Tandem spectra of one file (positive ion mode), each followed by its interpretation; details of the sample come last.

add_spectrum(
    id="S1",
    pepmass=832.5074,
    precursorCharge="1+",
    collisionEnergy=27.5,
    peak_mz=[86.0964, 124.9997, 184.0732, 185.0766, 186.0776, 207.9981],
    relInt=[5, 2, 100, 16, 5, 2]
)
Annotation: The ion is C44H76NNaO10P+. This ion alone may not settle the call. tR 889 s.

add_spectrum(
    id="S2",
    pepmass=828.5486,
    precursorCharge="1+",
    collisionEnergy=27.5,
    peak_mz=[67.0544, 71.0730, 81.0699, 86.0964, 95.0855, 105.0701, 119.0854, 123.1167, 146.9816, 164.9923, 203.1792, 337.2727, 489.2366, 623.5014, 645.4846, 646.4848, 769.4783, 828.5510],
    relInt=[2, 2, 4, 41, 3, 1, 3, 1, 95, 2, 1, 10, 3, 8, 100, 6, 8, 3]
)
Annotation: Ion C46H80NNaO8P+, likely [M+Na]+ of C46H80NO8P; structure open. tR 890 s.

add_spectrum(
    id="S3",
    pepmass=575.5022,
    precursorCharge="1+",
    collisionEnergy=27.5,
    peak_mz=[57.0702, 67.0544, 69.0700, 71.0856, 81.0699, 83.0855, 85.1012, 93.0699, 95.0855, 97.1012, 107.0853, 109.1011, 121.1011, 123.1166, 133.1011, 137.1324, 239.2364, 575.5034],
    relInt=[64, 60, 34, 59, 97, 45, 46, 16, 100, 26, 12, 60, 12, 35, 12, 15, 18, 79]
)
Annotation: Ion C37H67O4+, likely [M+H-H2O]+ of C37H68O5; structure open. Class: Glycerolipids. tR 890 s.

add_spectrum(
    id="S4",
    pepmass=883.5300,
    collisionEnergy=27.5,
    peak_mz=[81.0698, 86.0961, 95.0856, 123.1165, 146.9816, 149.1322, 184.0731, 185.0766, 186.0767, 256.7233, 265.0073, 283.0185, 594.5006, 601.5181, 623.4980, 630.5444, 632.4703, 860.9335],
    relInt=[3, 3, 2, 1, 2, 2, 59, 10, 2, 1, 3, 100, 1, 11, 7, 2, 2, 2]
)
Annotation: No confident match or formula. tR 888 s.

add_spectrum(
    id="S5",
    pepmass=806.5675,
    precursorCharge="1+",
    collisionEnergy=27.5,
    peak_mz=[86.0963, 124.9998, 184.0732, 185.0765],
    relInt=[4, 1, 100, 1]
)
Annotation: [M+H]+ of PC 38:6, C46H80NO8P. tR 890 s.

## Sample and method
MS platform: Thermo Q Exactive Orbitrap
Run type: pooled QC
Method: positive mode
This injection: chromatography: Reversed phase; Imtakt Cadenza CD-C18 (150 x 2.1mm, 3um); genotype: WT; material: Heart; treatment: High Fat Diet
Data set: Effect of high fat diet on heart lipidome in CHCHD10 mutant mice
